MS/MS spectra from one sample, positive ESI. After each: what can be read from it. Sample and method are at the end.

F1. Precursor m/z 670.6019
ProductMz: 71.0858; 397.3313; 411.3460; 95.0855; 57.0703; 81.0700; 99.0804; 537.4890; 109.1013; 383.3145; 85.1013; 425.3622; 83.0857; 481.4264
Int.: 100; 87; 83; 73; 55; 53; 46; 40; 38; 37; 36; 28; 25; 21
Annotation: Tentative composition C40H80NO6+. RT = 663 s.
Annotated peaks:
  57.0703 C4H9+
  71.0858 C5H11+
  81.0700 C6H9+
  83.0857 C6H11+
  85.1013 C6H13+
  95.0855 C7H11+
  99.0804 C6H11O+
  109.1013 C8H13+
  383.3145 C23H43O4+
  397.3313 C24H45O4+
  411.3460 C25H47O4+
  425.3622 C26H49O4+
  481.4264 C30H57O4+
  537.4890 C34H65O4+

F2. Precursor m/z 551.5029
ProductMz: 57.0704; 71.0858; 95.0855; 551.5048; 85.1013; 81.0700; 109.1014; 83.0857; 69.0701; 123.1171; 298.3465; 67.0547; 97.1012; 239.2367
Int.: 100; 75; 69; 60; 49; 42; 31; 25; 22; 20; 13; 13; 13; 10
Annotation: The ion is C35H67O4+. Likely class: Glycerolipids. Estimated probability 1.00. RT = 696 s.
Annotated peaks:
  57.0704 C4H9+
  67.0547 C5H7+
  69.0701 C5H9+
  71.0858 C5H11+
  81.0700 C6H9+
  83.0857 C6H11+
  85.1013 C6H13+
  95.0855 C7H11+
  97.1012 C7H13+
  109.1014 C8H13+
  123.1171 C9H15+
  239.2367 C16H31O+
  551.5048 precursor

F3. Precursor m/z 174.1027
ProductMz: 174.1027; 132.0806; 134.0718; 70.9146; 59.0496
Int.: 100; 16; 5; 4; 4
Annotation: The ion is C10H12N3+. Estimated probability 1.00. RT = 651 s.
Annotated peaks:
  132.0806 C9H10N+ loss of CH2N2
  134.0718 C7H8N3+ loss of C3H4
  174.1027 precursor
Structure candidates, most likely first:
  4-Hydroxydebrisoquine, N=C(N)N1Cc2ccccc2C(O)C1 as [M+H-H2O]+ 0.28
  3a,4,4a,9a-tetrahydro-1H-pyrazolo[4,3-b]quinoline, C1=CC2=CC3NN=CC3NC2C=C1 as [M+H]+ 0.05
  1-prop-1-en-2-ylbenzimidazol-2-amine, C=C(C)n1c(N)nc2ccccc21 as [M+H]+ 0.03
  something else 0.64

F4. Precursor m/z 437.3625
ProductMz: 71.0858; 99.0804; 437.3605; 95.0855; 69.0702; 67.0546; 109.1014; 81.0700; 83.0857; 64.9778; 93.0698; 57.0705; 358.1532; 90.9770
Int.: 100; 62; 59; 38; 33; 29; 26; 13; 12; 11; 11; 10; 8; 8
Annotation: The ion is C27H49O4+. Likely class: Glycerolipids. Estimated probability 0.99. RT = 667 s.
Annotated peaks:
  57.0705 C4H9+
  67.0546 C5H7+
  69.0702 C5H9+
  71.0858 C5H11+
  81.0700 C6H9+
  83.0857 C6H11+
  93.0698 C7H9+
  95.0855 C7H11+
  99.0804 C6H11O+
  109.1014 C8H13+
  437.3605 precursor

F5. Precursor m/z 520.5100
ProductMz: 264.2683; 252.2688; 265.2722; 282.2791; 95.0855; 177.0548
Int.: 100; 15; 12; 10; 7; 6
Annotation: ceramide; Cer 18:1;O2/16:0; C34H67NO3; [M+H-H2O]+. RT = 640 s.
Annotated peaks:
  95.0855 C7H11+
  252.2688 C17H34N+
  264.2683 C18H34N+
  282.2791 C18H36NO+

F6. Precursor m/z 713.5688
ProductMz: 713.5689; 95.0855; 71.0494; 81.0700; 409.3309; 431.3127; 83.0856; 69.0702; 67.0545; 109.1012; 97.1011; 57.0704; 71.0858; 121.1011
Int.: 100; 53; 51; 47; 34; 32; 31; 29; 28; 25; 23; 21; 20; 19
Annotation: Tentative composition C43H78NaO6+. RT = 664 s.
Annotated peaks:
  57.0704 C4H9+
  67.0545 C5H7+
  69.0702 C5H9+
  71.0494 C4H7O+
  71.0858 C5H11+
  81.0700 C6H9+
  83.0856 C6H11+
  95.0855 C7H11+
  97.1011 C7H13+
  109.1012 C8H13+
  121.1011 C9H13+
  409.3309 C25H45O4+
  431.3127 C25H44NaO4+
  713.5689 precursor

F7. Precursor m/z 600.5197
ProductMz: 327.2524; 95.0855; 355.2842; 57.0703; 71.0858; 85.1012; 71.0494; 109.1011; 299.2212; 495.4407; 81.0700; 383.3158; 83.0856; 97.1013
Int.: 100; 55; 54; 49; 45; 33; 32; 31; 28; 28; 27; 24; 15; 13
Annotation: [M+NH4]+ of TG 32:0, C35H66O6 (rule-based lipid annotation). RT = 676 s.
Annotated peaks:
  57.0703 C4H9+
  71.0494 C4H7O+
  71.0858 C5H11+
  81.0700 C6H9+
  83.0856 C6H11+
  85.1012 C6H13+
  95.0855 C7H11+
  97.1013 C7H13+
  109.1011 C8H13+
  299.2212 C17H31O4+
  327.2524 C19H35O4+
  355.2842 C21H39O4+
  383.3158 C23H43O4+
  495.4407 C31H59O4+

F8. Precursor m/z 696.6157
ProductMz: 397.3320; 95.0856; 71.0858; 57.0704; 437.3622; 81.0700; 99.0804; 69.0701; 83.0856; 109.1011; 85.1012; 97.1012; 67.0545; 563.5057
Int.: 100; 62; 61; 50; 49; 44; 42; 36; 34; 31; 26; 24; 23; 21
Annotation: The ion is C42H82NO6+. Estimated probability 0.93. RT = 673 s.
Annotated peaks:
  57.0704 C4H9+
  67.0545 C5H7+
  69.0701 C5H9+
  71.0858 C5H11+
  81.0700 C6H9+
  83.0856 C6H11+
  85.1012 C6H13+
  95.0856 C7H11+
  97.1012 C7H13+
  99.0804 C6H11O+
  109.1011 C8H13+
  397.3320 C24H45O4+
  437.3622 C27H49O4+

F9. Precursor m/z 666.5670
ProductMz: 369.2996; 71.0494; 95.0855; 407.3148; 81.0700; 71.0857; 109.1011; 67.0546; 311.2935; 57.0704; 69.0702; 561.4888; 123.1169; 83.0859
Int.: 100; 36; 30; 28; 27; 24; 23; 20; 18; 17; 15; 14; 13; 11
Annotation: C40H76NO6+; most likely C40H72O6 as [M+NH4]+. No structure assigned. Likely class: Glycerolipids. Estimated probability 0.99. RT = 689 s.
Annotated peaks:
  57.0704 C4H9+
  67.0546 C5H7+
  69.0702 C5H9+
  71.0494 C4H7O+
  71.0857 C5H11+
  81.0700 C6H9+
  83.0859 C6H11+
  95.0855 C7H11+
  109.1011 C8H13+
  123.1169 C9H15+
  311.2935 C20H39O2+
  369.2996 C22H41O4+
  407.3148 C25H43O4+
  561.4888 C36H65O4+

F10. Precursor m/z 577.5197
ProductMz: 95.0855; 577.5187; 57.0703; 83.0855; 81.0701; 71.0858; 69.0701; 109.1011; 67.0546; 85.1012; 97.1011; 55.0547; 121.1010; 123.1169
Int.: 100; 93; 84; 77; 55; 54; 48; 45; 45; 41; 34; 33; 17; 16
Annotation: Tentative composition C37H69O4+. RT = 650 s.
Annotated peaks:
  55.0547 C4H7+
  57.0703 C4H9+
  67.0546 C5H7+
  69.0701 C5H9+
  71.0858 C5H11+
  81.0701 C6H9+
  83.0855 C6H11+
  85.1012 C6H13+
  95.0855 C7H11+
  97.1011 C7H13+
  109.1011 C8H13+
  121.1010 C9H13+
  123.1169 C9H15+
  577.5187 precursor

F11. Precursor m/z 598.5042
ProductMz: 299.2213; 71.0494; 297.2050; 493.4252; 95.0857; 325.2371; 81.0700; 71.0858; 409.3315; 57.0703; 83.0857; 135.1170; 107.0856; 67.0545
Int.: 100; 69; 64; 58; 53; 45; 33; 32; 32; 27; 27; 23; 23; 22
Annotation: Level 3: TG 32:1 | C35H64O6 | [M+NH4]+. RT = 645 s.
Annotated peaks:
  57.0703 C4H9+
  67.0545 C5H7+
  71.0494 C4H7O+
  71.0858 C5H11+
  81.0700 C6H9+
  83.0857 C6H11+
  95.0857 C7H11+
  107.0856 C8H11+
  135.1170 C10H15+
  297.2050 C17H29O4+
  299.2213 C17H31O4+
  325.2371 C19H33O4+
  409.3315 C25H45O4+
  493.4252 C31H57O4+

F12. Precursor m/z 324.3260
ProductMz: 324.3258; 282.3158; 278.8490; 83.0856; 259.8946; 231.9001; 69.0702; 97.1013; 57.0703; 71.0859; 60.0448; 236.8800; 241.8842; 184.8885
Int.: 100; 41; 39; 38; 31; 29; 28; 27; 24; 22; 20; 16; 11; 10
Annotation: The ion is C21H42NO+. Estimated probability 1.00. RT = 711 s.
Annotated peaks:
  57.0703 C4H9+
  60.0448 C2H6NO+
  69.0702 C5H9+
  71.0859 C5H11+
  83.0856 C6H11+
  97.1013 C7H13+
  282.3158 C19H40N+ loss of C2H2O
  324.3258 precursor

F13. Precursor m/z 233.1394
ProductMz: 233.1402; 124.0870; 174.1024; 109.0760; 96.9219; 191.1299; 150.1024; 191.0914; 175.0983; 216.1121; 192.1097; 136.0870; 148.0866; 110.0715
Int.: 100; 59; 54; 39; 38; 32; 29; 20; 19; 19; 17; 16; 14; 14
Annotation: Tentative composition C12H17N4O+. Estimated probability 0.78. RT = 708 s.
Annotated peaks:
  109.0760 C6H9N2+
  110.0715 C5H8N3+
  124.0870 C6H10N3+
  136.0870 C7H10N3+ loss of C5H7NO
  148.0866 C8H10N3+ loss of C4H7NO
  150.1024 C8H12N3+ loss of C4H5NO
  174.1024 C10H12N3+ loss of C2H5NO
  175.0983 C9H11N4+ loss of C3H6O
  191.1299 C10H15N4+ loss of C2H2O
  216.1121 C12H14N3O+ loss of NH3
  233.1402 precursor

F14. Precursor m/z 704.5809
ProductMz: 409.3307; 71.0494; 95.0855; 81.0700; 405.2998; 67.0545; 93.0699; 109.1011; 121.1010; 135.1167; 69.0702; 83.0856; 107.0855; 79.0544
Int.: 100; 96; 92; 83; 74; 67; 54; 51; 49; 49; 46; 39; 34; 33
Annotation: C43H78NO6+; most likely C43H74O6 as [M+NH4]+. No structure assigned. Likely class: Glycerolipids. Estimated probability 0.98. RT = 685 s.
Annotated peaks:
  67.0545 C5H7+
  69.0702 C5H9+
  71.0494 C4H7O+
  79.0544 C6H7+
  81.0700 C6H9+
  83.0856 C6H11+
  93.0699 C7H9+
  95.0855 C7H11+
  107.0855 C8H11+
  109.1011 C8H13+
  121.1010 C9H13+
  135.1167 C10H15+
  405.2998 C25H41O4+
  409.3307 C25H45O4+

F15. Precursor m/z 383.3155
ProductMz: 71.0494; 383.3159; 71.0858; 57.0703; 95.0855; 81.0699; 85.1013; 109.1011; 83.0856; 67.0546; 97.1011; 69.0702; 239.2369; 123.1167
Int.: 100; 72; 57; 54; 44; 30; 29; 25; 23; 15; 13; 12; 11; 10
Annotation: The ion is C23H43O4+. Likely class: Glycerolipids. Possibly formed in the source. Estimated probability 1.00. RT = 655 s.
Annotated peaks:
  57.0703 C4H9+
  67.0546 C5H7+
  69.0702 C5H9+
  71.0494 C4H7O+
  71.0858 C5H11+
  81.0699 C6H9+
  83.0856 C6H11+
  85.1013 C6H13+
  95.0855 C7H11+
  97.1011 C7H13+
  109.1011 C8H13+
  123.1167 C9H15+
  239.2369 C16H31O+
  383.3159 precursor

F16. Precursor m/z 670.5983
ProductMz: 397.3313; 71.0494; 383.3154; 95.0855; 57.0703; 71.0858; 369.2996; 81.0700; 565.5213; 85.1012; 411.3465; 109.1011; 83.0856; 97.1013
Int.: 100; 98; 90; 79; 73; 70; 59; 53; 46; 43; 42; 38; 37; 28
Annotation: The ion is C40H80NO6+. Likely class: Glycerolipids. Estimated probability 0.99. RT = 694 s.
Annotated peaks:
  57.0703 C4H9+
  71.0494 C4H7O+
  71.0858 C5H11+
  81.0700 C6H9+
  83.0856 C6H11+
  85.1012 C6H13+
  95.0855 C7H11+
  97.1013 C7H13+
  109.1011 C8H13+
  369.2996 C22H41O4+
  383.3154 C23H43O4+
  397.3313 C24H45O4+
  411.3465 C25H47O4+

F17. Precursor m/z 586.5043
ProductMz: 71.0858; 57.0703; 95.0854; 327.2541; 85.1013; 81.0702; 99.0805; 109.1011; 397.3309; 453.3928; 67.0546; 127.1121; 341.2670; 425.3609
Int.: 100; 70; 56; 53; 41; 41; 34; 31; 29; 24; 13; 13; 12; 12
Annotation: triacylglycerol; TG 31:0; C34H64O6; [M+NH4]+. RT = 646 s.
Annotated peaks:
  57.0703 C4H9+
  67.0546 C5H7+
  71.0858 C5H11+
  81.0702 C6H9+
  85.1013 C6H13+
  95.0854 C7H11+
  99.0805 C6H11O+
  109.1011 C8H13+
  127.1121 C8H15O+
  327.2541 C19H35O4+
  397.3309 C24H45O4+
  425.3609 C26H49O4+
  453.3928 C28H53O4+

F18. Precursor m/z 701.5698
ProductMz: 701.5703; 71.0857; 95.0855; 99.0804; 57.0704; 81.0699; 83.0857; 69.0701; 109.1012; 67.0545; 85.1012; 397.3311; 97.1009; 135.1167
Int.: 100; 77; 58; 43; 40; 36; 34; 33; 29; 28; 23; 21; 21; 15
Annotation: Tentative composition C42H78NaO6+. RT = 677 s.
Annotated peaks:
  57.0704 C4H9+
  67.0545 C5H7+
  69.0701 C5H9+
  71.0857 C5H11+
  81.0699 C6H9+
  83.0857 C6H11+
  85.1012 C6H13+
  95.0855 C7H11+
  97.1009 C7H13+
  99.0804 C6H11O+
  109.1012 C8H13+
  135.1167 C10H15+
  397.3311 C24H45O4+
  701.5703 precursor

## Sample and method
Source given for the study: food fermentation metagenome
Acquired on: Q Exactive
Preparation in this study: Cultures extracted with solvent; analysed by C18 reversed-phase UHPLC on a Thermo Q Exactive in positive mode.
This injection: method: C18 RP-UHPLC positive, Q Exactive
Dataset: cheese cultures - Jan 2018
